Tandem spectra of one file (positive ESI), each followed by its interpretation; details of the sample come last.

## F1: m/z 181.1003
78.9847 21
96.9953 147
97.9948 25
120.0476 99 C4H10NOS+ (C2H7NO lost)
138.0583 54 C4H12NO2S+ (C2H5N lost)
140.0684 25
145.0793 219 C6H13N2S+ (2 H2O lost)
146.0633 1000 C6H12NOS+ (H2O + NH3 lost)
163.0899 53 C6H15N2OS+ (H2O lost)
164.0738 812 C6H14NO2S+ (NH3 lost)
181.1033 243
Assignment: C6H17N2O2S+; most likely C6H16N2O2S as [M+H]+. No structure assigned. Eluted at 37 s.

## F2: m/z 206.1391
83.0493 54 C5H7O+ (C4H13NO3 lost)
86.0602 213 C4H8NO+ (C5H12O3 lost)
88.0758 138 C4H10NO+ (C5H10O3 lost)
98.0965 47 C6H12N+ (C3H8O4 lost)
99.0442 130 C5H7O2+ (C4H13NO2 lost)
100.0757 50 C5H10NO+ (C4H10O3 lost)
104.0707 194 C4H10NO2+ (C5H10O2 lost)
112.0758 51 C6H10NO+ (C3H10O3 lost)
114.0915 48 C6H12NO+ (C3H8O3 lost)
118.0864 44 C5H12NO2+ (C4H8O2 lost)
128.0706 92 C6H10NO2+ (C3H10O2 lost)
132.1020 101 C6H14NO2+ (C3H6O2 lost)
156.1020 82 C8H14NO2+ (CH6O2 lost)
170.0813 103
174.1125 169 C8H16NO3+ (CH4O lost)
188.0919 111
188.1280 169 C9H18NO3+ (H2O lost)
206.1388 1000 C9H20NO4+ precursor
Assignment: Composition C9H20NO4+; not identified further. Eluted at 40 s.

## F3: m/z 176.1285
84.0445 92 C4H6NO+ (C4H12O2 lost)
85.0286 155 C4H5O2+ (C4H13NO lost)
86.0602 79 C4H8NO+ (C4H10O2 lost)
88.0217 193
88.0758 394 C4H10NO+ (C4H8O2 lost)
98.0601 91 C5H8NO+ (C3H10O2 lost)
100.0757 140 C5H10NO+ (C3H8O2 lost)
102.0550 86 C4H8NO2+ (C4H10O lost)
114.0914 228 C6H12NO+ (C2H6O2 lost)
116.0706 106 C5H10NO2+ (C3H8O lost)
117.0547 738 C5H9O3+ (C3H9N lost)
118.0863 125 C5H12NO2+ (C3H6O lost)
125.0026 106
132.1019 327 C6H14NO2+ (C2H4O lost)
144.1019 263 C7H14NO2+ (CH4O lost)
158.0813 110
158.1176 125 C8H16NO2+ (H2O lost)
176.1282 1000 C8H18NO3+ precursor
Assignment: C8H18NO3+; most likely C8H17NO3 as [M+H]+. No structure assigned. Eluted at 40 s.

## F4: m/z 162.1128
84.0446 446 C4H6NO+ (C3H10O2 lost)
84.0811 62 C5H10N+ (C2H6O3 lost)
85.0650 121 C5H9O+ (C2H7NO2 lost)
86.0602 50 C4H8NO+ (C3H8O2 lost)
88.0395 84 C3H6NO2+ (C4H10O lost)
90.0551 1000 C3H8NO2+ (C4H8O lost)
98.0601 51 C5H8NO+ (C2H8O2 lost)
100.0758 66 C5H10NO+ (C2H6O2 lost)
102.0551 267 C4H8NO2+ (C3H8O lost)
112.0758 189 C6H10NO+ (CH6O2 lost)
116.0707 277 C5H10NO2+ (C2H6O lost)
118.0863 141 C5H12NO2+ (C2H4O lost)
130.0500 111
130.0864 607 C6H12NO2+ (CH4O lost)
144.0656 97
144.1019 83 C7H14NO2+ (H2O lost)
145.0495 48
162.1127 490 C7H16NO3+ precursor
Assignment: Composition C7H16NO3+; not identified further. Eluted at 40 s.

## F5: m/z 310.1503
87.0442 115 C4H7O2+
88.0758 91 C4H10NO+
98.0600 77 C5H8NO+
111.0440 58 C6H7O2+ (C6H17NO6 lost)
116.0707 241 C5H10NO2+ (C7H14O6 lost)
127.0387 54 C6H7O3+ (C6H17NO5 lost)
130.0863 412 C6H12NO2+ (C6H12O6 lost)
131.0700 57 C6H11O3+ (C6H13NO5 lost)
146.0811 59 C6H12NO3+ (C6H12O5 lost)
148.0966 55 C6H14NO3+ (C6H10O5 lost)
158.0812 101 C7H12NO3+ (C5H12O5 lost)
190.1078 72 C8H16NO4+ (C4H8O4 lost)
242.1019 70 C11H16NO5+ (CH8O3 lost)
260.1131 134 C11H18NO6+ (CH6O2 lost)
274.1286 164 C12H20NO6+ (2 H2O lost)
278.1236 294 C11H20NO7+ (CH4O lost)
292.1393 640 C12H22NO7+ (H2O lost)
310.1495 1000 C12H24NO8+ precursor
Assignment: Composition C12H24NO8+; not identified further. Eluted at 42 s.

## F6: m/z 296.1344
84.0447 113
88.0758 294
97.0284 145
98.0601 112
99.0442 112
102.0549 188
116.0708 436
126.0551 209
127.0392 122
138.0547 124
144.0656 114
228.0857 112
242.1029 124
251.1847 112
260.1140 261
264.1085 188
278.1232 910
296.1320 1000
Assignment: Not annotated. Eluted at 47 s.

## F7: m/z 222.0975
84.0445 185 C4H6NO+ (C4H10O5 lost)
96.0443 100 C5H6NO+ (C3H10O5 lost)
97.0284 81 C5H5O2+ (C3H11NO4 lost)
98.0600 131 C5H8NO+ (C3H8O5 lost)
110.0602 38
119.0494 38
126.0549 554 C6H8NO2+ (C2H8O4 lost)
127.0390 56 C6H7O3+ (C2H9NO3 lost)
138.0549 1000 C7H8NO2+ (CH8O4 lost)
144.0655 410 C6H10NO3+ (C2H6O3 lost)
160.0429 30
168.0656 258 C8H10NO3+ (3 H2O lost)
172.0967 112
178.1224 44
186.0761 251 C8H12NO4+ (2 H2O lost)
190.1073 129
204.0865 210 C8H14NO5+ (H2O lost)
204.1229 32
Assignment: C8H15NO6, seen as [M+H]+. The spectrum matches N-acetylglucosamine, CC(O)=NC1C(O)OC(CO)C(O)C1O (MSI level 2). Alternative with the same formula: N-Acetyl-D-Mannosamine (CC(O)=NC(C=O)C(O)C(O)C(O)CO). (Organic oxygen compounds > Organooxygen compounds). Eluted at 47 s.

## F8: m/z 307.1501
110.0602 107 C6H8NO+ (C6H15NO6 lost)
125.0711 92 C6H9N2O+ (C6H14O6 lost)
134.0603 129 C8H8NO+ (C4H15NO6 lost)
135.0445 113 C8H7O2+ (C4H16N2O5 lost)
138.0554 78 C7H8NO2+ (C5H15NO5 lost)
142.9386 173
152.0708 143 C8H10NO2+ (C4H13NO5 lost)
167.0818 79 C8H11N2O2+ (C4H12O5 lost)
193.0969 154 C10H13N2O2+ (C2H10O5 lost)
194.0816 170 C10H12NO3+ (C2H11NO4 lost)
212.0731 91
212.0926 91 C10H14NO4+ (C2H9NO3 lost)
235.1079 156 C12H15N2O3+ (H8O4 lost)
253.1186 180 C12H17N2O4+ (3 H2O lost)
271.1286 200 C12H19N2O5+ (2 H2O lost)
275.1254 100
289.1401 288 C12H21N2O6+ (H2O lost)
307.1516 1000 C12H23N2O7+ precursor
Assignment: C12H23N2O7+; most likely C12H22N2O7 as [M+H]+. No structure assigned. Eluted at 48 s.

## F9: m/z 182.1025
85.0285 188 C4H5O2+ (C2H11NO3 lost)
87.0441 173 C4H7O2+ (C2H9NO3 lost)
96.0444 38
97.0284 133 C5H5O2+ (CH11NO3 lost)
103.0391 46 C4H7O3+ (C2H9NO2 lost)
115.0390 512 C5H7O3+ (CH9NO2 lost)
129.0547 30
130.9820 32
132.0655 57
133.0495 1000 C5H9O4+ (CH7NO lost)
136.0757 26
146.0602 27
147.0651 33
150.0757 38
154.0499 35
159.0133 77
164.0703 72
164.1072 24
Assignment: C6H16NO5+; most likely C6H12O5 as [M+NH4]+. No structure assigned. Class: Organooxygen compounds. Eluted at 52 s.
Ranked candidates for C6H12O5 [M+NH4]+: Methyl alpha-arabinofuranoside, COC1OC(CO)C(O)C1O (23%); COC1OCC(O)C(O)C1O (21%); 2-(hydroxymethyl)-2-methoxyoxolane-3,4-diol, COC1(CO)OCC(O)C1O (3%); 4-(hydroxymethyl)-2-methoxyoxolane-3,4-diol, COC1OCC(O)(CO)C1O (in silico) (3%); none of these (50%)

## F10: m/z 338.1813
88.0758 257 C4H10NO+
98.0601 71 C5H8NO+
112.0758 122 C6H10NO+
118.0862 114 C5H12NO2+
121.0286 85 C7H5O2+
129.0547 95 C6H9O3+
130.0863 76 C6H12NO2+
139.0387 71 C7H7O3+ (C7H21NO5 lost)
144.1019 247 C7H14NO2+ (C7H14O6 lost)
160.0968 168 C7H14NO3+ (C7H14O5 lost)
174.1124 146 C8H16NO3+ (C6H12O5 lost)
181.0495 63 C9H9O4+ (C5H19NO4 lost)
186.1127 87 C9H16NO3+ (C5H12O5 lost)
262.1640 61 C12H24NO5+ (C2H4O3 lost)
288.1446 89 C13H22NO6+ (CH6O2 lost)
306.1547 190 C13H24NO7+ (CH4O lost)
320.1702 298 C14H26NO7+ (H2O lost)
338.1816 1000 C14H28NO8+ precursor
Assignment: C14H28NO8+; most likely C14H27NO8 as [M+H]+. No structure assigned. Eluted at 54 s.

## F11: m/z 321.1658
88.0758 61 C4H10NO+
95.0492 120 C6H7O+
109.0648 68 C7H9O+
111.0439 84 C6H7O2+
115.0391 54 C5H7O3+
125.0601 87 C7H9O2+ (C6H16N2O5 lost)
128.0707 54 C6H10NO2+ (C7H15NO5 lost)
134.0599 79 C8H8NO+ (C5H17NO6 lost)
135.0441 78 C8H7O2+ (C5H18N2O5 lost)
137.0600 64 C8H9O2+ (C5H16N2O5 lost)
149.0601 54 C9H9O2+ (C4H16N2O5 lost)
151.0756 59 C9H11O2+ (C4H14N2O5 lost)
167.0704 54 C9H11O3+ (C4H14N2O4 lost)
194.0805 80 C10H12NO3+ (C3H13NO4 lost)
205.0858 52 C12H13O3+ (CH12N2O4 lost)
285.1461 61
303.1548 247 C13H23N2O6+ (H2O lost)
321.1666 1000 C13H25N2O7+ precursor
Assignment: Composition C13H25N2O7+; not identified further. Eluted at 55 s.

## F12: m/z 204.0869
84.0445 300 C4H6NO+ (C4H8O4 lost)
96.0444 120 C5H6NO+ (C3H8O4 lost)
97.0284 60 C5H5O2+ (C3H9NO3 lost)
98.0600 134 C5H8NO+ (C3H6O4 lost)
99.0441 35
109.0284 40
114.0550 27
126.0549 610 C6H8NO2+ (C2H6O3 lost)
127.0389 46 C6H7O3+ (C2H7NO2 lost)
138.0549 1000 C7H8NO2+ (CH6O3 lost)
142.0862 51 C7H12NO2+ (CH2O3 lost)
144.0655 390 C6H10NO3+ (C2H4O2 lost)
154.0496 27
162.0761 46 C6H12NO4+ (C2H2O lost)
168.0655 131 C8H10NO3+ (2 H2O lost)
186.0762 94 C8H12NO4+ (H2O lost)
186.1121 30
204.0860 73 C8H14NO5+ precursor
Assignment: Composition C8H14NO5+; not identified further. Class: Organooxygen compounds. Possibly formed in the source. Eluted at 55 s.

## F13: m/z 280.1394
104.0706 106 C4H10NO2+ (C7H12O5 lost)
110.0600 93 C6H8NO+ (C5H14O6 lost)
124.0756 73 C7H10NO+ (C4H12O6 lost)
126.0553 95 C6H8NO2+ (C5H14O5 lost)
134.0600 107 C8H8NO+ (C3H14O6 lost)
139.0386 86 C7H7O3+ (C4H15NO4 lost)
144.0656 77 C6H10NO3+ (C5H12O4 lost)
146.0814 112 C6H12NO3+ (C5H10O4 lost)
152.0706 116 C8H10NO2+ (C3H12O5 lost)
169.0494 76 C8H9O4+ (C3H13NO3 lost)
170.0811 158 C8H12NO3+ (C3H10O4 lost)
194.0812 84 C10H12NO3+ (CH10O4 lost)
212.0918 155 C10H14NO4+ (CH8O3 lost)
230.1023 383 C10H16NO5+ (CH6O2 lost)
244.1180 200 C11H18NO5+ (2 H2O lost)
248.1128 1000 C10H18NO6+ (CH4O lost)
262.1282 477 C11H20NO6+ (H2O lost)
280.1397 435 C11H22NO7+ precursor
Assignment: C11H22NO7+; most likely C11H21NO7 as [M+H]+. No structure assigned. Eluted at 55 s.

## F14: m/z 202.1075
83.0494 123 C5H7O+ (C4H9NO3 lost)
84.0445 164 C4H6NO+ (C5H10O3 lost)
98.0601 946 C5H8NO+ (C4H8O3 lost)
99.0441 293 C5H7O2+ (C4H9NO2 lost)
110.0600 187 C6H8NO+ (C3H8O3 lost)
111.0441 272 C6H7O2+ (C3H9NO2 lost)
124.0756 193 C7H10NO+ (C2H6O3 lost)
125.0597 286 C7H9O2+ (C2H7NO2 lost)
126.0550 165 C6H8NO2+ (C3H8O2 lost)
128.0706 572 C6H10NO2+ (C3H6O2 lost)
140.0705 1000 C7H10NO2+ (C2H6O2 lost)
142.0863 532 C7H12NO2+ (C2H4O2 lost)
152.0706 120 C8H10NO2+ (CH6O2 lost)
158.0813 206 C7H12NO3+ (C2H4O lost)
166.0863 253 C9H12NO2+ (2 H2O lost)
170.0812 243 C8H12NO3+ (CH4O lost)
184.0969 269 C9H14NO3+ (H2O lost)
202.1071 903 C9H16NO4+ precursor
Assignment: Composition C9H16NO4+; not identified further. Eluted at 56 s.

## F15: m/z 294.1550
83.0494 128 C5H7O+
100.0758 146 C5H10NO+ (C7H14O6 lost)
116.0708 188 C5H10NO2+ (C7H14O5 lost)
124.0759 224 C7H10NO+ (C5H14O6 lost)
126.0551 162 C6H8NO2+ (C6H16O5 lost)
127.0389 123 C6H7O3+ (C6H17NO4 lost)
130.0862 118 C6H12NO2+ (C6H12O5 lost)
138.0547 213 C7H8NO2+ (C5H16O5 lost)
144.0655 134 C6H10NO3+ (C6H14O4 lost)
148.0758 118 C9H10NO+ (C3H14O6 lost)
160.0970 166 C7H14NO3+ (C5H10O4 lost)
169.0496 123
226.1070 241 C11H16NO4+ (CH8O3 lost)
244.1178 395 C11H18NO5+ (CH6O2 lost)
258.1339 294 C12H20NO5+ (2 H2O lost)
262.1285 1000 C11H20NO6+ (CH4O lost)
276.1442 946 C12H22NO6+ (H2O lost)
294.1557 654 C12H24NO7+ precursor
Assignment: C12H24NO7+; most likely C12H23NO7 as [M+H]+. No structure assigned. Eluted at 57 s.

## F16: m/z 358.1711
75.0443 750 C3H7O2+
83.0494 126 C5H7O+
85.0285 1000 C4H5O2+
87.0441 304 C4H7O2+
91.0390 168 C3H7O3+
97.0284 275 C5H5O2+
99.0441 125 C5H7O2+
101.0596 159 C5H9O2+
111.0440 136 C6H7O2+
115.0389 91 C5H7O3+
127.0390 551 C6H7O3+
129.0546 272 C6H9O3+
145.0496 641 C6H9O4+
147.0652 178 C6H11O4+
159.0651 125 C7H11O4+ (C6H17NO6 lost)
163.0601 961 C6H11O5+ (C7H17NO5 lost)
177.0758 126 C7H13O5+ (C6H15NO5 lost)
255.0862 131 C12H15O6+ (CH13NO4 lost)
Assignment: C13H28NO10+; most likely C13H24O10 as [M+NH4]+. No structure assigned. Class: Organooxygen compounds. Eluted at 58 s.

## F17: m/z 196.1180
75.0443 1000 C3H7O2+ (C4H11NO3 lost)
83.0493 51 C5H7O+ (C2H11NO4 lost)
85.0285 160 C4H5O2+ (C3H13NO3 lost)
87.0442 518 C4H7O2+ (C3H11NO3 lost)
97.0284 44 C5H5O2+ (C2H13NO3 lost)
99.0441 94 C5H7O2+ (C2H11NO3 lost)
101.0598 85 C5H9O2+ (C2H9NO3 lost)
111.0441 50 C6H7O2+ (CH11NO3 lost)
115.0391 47 C5H7O3+ (C2H11NO2 lost)
129.0546 187 C6H9O3+ (CH9NO2 lost)
146.0813 52
147.0651 114 C6H11O4+ (CH7NO lost)
164.0566 26
164.0918 37
178.0857 27
Assignment: Composition C7H18NO5+; not identified further. Class: Organooxygen compounds. Eluted at 59 s.

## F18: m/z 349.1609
110.0599 340 C6H8NO+
128.0706 461 C6H10NO2+
134.0600 380 C8H8NO+
135.0441 385 C8H7O2+
138.0549 225 C7H8NO2+
152.0704 248 C8H10NO2+ (C6H15NO6 lost)
176.0711 238 C10H10NO2+ (C4H15NO6 lost)
193.0975 297
194.0811 693
195.0635 287
212.0914 209 C10H14NO4+ (C4H11NO4 lost)
235.1077 511 C12H15N2O3+ (C2H10O5 lost)
236.0918 234 C12H14NO4+ (C2H11NO4 lost)
285.1088 254 C12H17N2O6+ (C2H8O2 lost)
295.1299 318
299.1238 266 C13H19N2O6+ (CH6O2 lost)
313.1393 315 C14H21N2O6+ (2 H2O lost)
331.1507 1000 C14H23N2O7+ (H2O lost)
Assignment: C14H25N2O8+; most likely C14H24N2O8 as [M+H]+. No structure assigned. Eluted at 59 s.

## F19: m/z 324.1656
85.0285 122 C4H5O2+
87.0442 254 C4H7O2+
88.0757 84 C4H10NO+
98.0601 168 C5H8NO+
112.0507 140
116.0706 300 C5H10NO2+
127.0391 78 C6H7O3+ (C7H19NO5 lost)
130.0863 883 C6H12NO2+ (C7H14O6 lost)
131.0701 85 C6H11O3+ (C7H15NO5 lost)
139.0388 76 C7H7O3+ (C6H19NO5 lost)
146.0812 207 C6H12NO3+ (C7H14O5 lost)
160.0970 81 C7H14NO3+ (C6H12O5 lost)
256.1186 84 C12H18NO5+ (CH8O3 lost)
274.1284 323 C12H20NO6+ (CH6O2 lost)
288.1455 80
292.1391 1000 C12H22NO7+ (CH4O lost)
306.1549 537 C13H24NO7+ (H2O lost)
324.1670 671 C13H26NO8+ precursor
Assignment: C13H26NO8+; most likely C13H25NO8 as [M+H]+. No structure assigned. Class: Organooxygen compounds. Eluted at 60 s.

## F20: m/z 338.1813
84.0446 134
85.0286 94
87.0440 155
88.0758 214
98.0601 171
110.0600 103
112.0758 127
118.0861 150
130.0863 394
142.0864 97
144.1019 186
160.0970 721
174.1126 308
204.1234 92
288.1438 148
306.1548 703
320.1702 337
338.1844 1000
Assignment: No confident match or formula. Eluted at 60 s.

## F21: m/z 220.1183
83.0493 267 C5H7O+ (C4H11NO4 lost)
84.0445 163 C4H6NO+ (C5H12O4 lost)
85.0285 588 C4H5O2+ (C5H13NO3 lost)
85.0649 202 C5H9O+ (C4H9NO4 lost)
86.0601 239 C4H8NO+ (C5H10O4 lost)
104.0706 165 C4H10NO2+ (C5H8O3 lost)
110.0601 208 C6H8NO+ (C3H10O4 lost)
111.0441 725 C6H7O2+ (C3H11NO3 lost)
113.0597 660 C6H9O2+ (C3H9NO3 lost)
126.0550 258 C6H8NO2+ (C3H10O3 lost)
128.0706 1000 C6H10NO2+ (C3H8O3 lost)
129.0546 299 C6H9O3+ (C3H9NO2 lost)
142.0864 123 C7H12NO2+ (C2H6O3 lost)
146.0811 180 C6H12NO3+ (C3H6O2 lost)
170.0812 835 C8H12NO3+ (CH6O2 lost)
188.0917 477 C8H14NO4+ (CH4O lost)
188.1281 132
202.1071 106 C9H16NO4+ (H2O lost)
Assignment: C9H18NO5+; most likely C9H17NO5 as [M+H]+. No structure assigned. Class: Organooxygen compounds. Eluted at 61 s.

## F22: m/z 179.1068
75.0441 14 C3H7O2+ (C8H8 lost)
85.0285 21 C4H5O2+ (C7H10 lost)
87.0441 57 C4H7O2+ (C7H8 lost)
95.0853 13 C7H11+ (C4H4O2 lost)
97.0284 17 C5H5O2+ (C6H10 lost)
99.0442 19 C5H7O2+ (C6H8 lost)
101.0594 13 C5H9O2+ (C6H6 lost)
105.0700 16 C8H9+ (C3H6O2 lost)
119.0856 18 C9H11+ (C2H4O2 lost)
121.0652 15 C8H9O+ (C3H6O lost)
122.0724 24
133.0651 15 C9H9O+ (C2H6O lost)
133.1009 29 C10H13+ (CH2O2 lost)
136.0883 75 C9H12O+•
137.0959 22 C9H13O+ (C2H2O lost)
161.0706 18
161.0961 267 C11H13O+ (H2O lost)
179.1061 1000 C11H15O2+ precursor
Assignment: Composition C11H15O2+; not identified further. Eluted at 61 s.

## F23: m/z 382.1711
84.0445 101 C4H6NO+
96.0444 127 C5H6NO+
97.0285 62 C5H5O2+
98.0601 144 C5H8NO+
109.0283 39
111.0441 51 C6H7O2+
126.0550 571 C6H8NO2+
127.0389 64 C6H7O3+
138.0549 1000 C7H8NO2+
144.0655 643 C6H10NO3+
168.0656 379 C8H10NO3+
186.0761 718 C8H12NO4+ (C7H16O6 lost)
204.0867 685 C8H14NO5+ (C7H14O5 lost)
210.0763 44 C10H12NO4+ (C5H16O6 lost)
270.0969 40
290.1236 57 C12H20NO7+ (C3H8O3 lost)
296.1130 38
332.1340 52 C14H22NO8+ (CH6O2 lost)
Assignment: C15H28NO10+; most likely C15H27NO10 as [M+H]+. No structure assigned. Class: Organooxygen compounds. Eluted at 66 s.

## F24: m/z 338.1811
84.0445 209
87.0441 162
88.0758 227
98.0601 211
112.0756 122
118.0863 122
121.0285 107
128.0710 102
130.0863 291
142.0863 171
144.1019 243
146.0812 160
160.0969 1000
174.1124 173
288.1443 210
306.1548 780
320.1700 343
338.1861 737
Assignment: Unassigned. Eluted at 67 s.

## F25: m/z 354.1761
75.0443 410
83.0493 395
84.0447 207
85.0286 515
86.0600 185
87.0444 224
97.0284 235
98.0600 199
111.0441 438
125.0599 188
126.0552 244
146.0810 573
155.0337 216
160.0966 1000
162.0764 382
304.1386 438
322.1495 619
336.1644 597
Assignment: No confident match or formula. Eluted at 68 s.

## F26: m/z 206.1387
84.0809 135 C5H10N+ (C4H10O4 lost)
86.0601 171 C4H8NO+ (C5H12O3 lost)
88.0758 146 C4H10NO+ (C5H10O3 lost)
97.0284 93 C5H5O2+ (C4H15NO2 lost)
97.0648 290 C6H9O+ (C3H11NO3 lost)
98.0600 134 C5H8NO+ (C4H12O3 lost)
99.0441 936 C5H7O2+ (C4H13NO2 lost)
112.0757 153 C6H10NO+ (C3H10O3 lost)
113.0597 112 C6H9O2+ (C3H11NO2 lost)
114.0550 302
118.0863 395 C5H12NO2+ (C4H8O2 lost)
126.0551 62 C6H8NO2+ (C3H12O2 lost)
132.1018 218 C6H14NO2+ (C3H6O2 lost)
156.0655 361
156.1017 84 C8H14NO2+ (CH6O2 lost)
174.0761 63
174.1125 318 C8H16NO3+ (CH4O lost)
206.1385 1000 C9H20NO4+ precursor
Assignment: Composition C9H20NO4+; not identified further. Eluted at 70 s.

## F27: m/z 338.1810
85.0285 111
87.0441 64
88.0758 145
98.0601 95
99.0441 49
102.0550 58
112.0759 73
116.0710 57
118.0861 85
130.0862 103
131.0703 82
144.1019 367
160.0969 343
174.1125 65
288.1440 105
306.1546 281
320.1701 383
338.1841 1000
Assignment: Unknown. Eluted at 72 s.

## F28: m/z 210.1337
75.0444 116 C3H7O2+ (C5H13NO3 lost)
83.0493 322 C5H7O+ (C3H13NO4 lost)
85.0285 986 C4H5O2+ (C4H15NO3 lost)
85.0649 153 C5H9O+ (C3H11NO4 lost)
87.0442 1000 C4H7O2+ (C4H13NO3 lost)
89.0596 106 C4H9O2+ (C4H11NO3 lost)
99.0441 330 C5H7O2+ (C3H13NO3 lost)
101.0234 154 C4H5O3+ (C4H15NO2 lost)
101.0598 122 C5H9O2+ (C3H11NO3 lost)
111.0440 172 C6H7O2+ (C2H13NO3 lost)
115.0754 272 C6H11O2+ (C2H9NO3 lost)
129.0546 176 C6H9O3+ (C2H11NO2 lost)
143.0343 88
143.0703 283 C7H11O3+ (CH9NO2 lost)
161.0809 438 C7H13O4+ (CH7NO lost)
164.1069 154
192.0481 307
192.1008 138
Assignment: C8H20NO5+; most likely C8H16O5 as [M+NH4]+. No structure assigned. Class: Organooxygen compounds. Eluted at 74 s.

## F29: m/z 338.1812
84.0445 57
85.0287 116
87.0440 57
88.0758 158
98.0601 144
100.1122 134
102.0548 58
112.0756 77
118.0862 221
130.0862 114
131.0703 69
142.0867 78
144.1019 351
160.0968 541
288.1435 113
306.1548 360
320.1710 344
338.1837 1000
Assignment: Unknown. Eluted at 77 s.

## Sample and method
Source given for the study: environmental samples
MS platform: Q Exactive
Preparation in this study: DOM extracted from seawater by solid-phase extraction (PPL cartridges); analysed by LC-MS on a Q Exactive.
This injection: method: Q Exactive LC-MS; setting: coral reef; material: coral reef seawater dissolved organic matter; extract: solid-phase extraction (PPL)
Project: DOM - Curacao Coral Reef
Tags: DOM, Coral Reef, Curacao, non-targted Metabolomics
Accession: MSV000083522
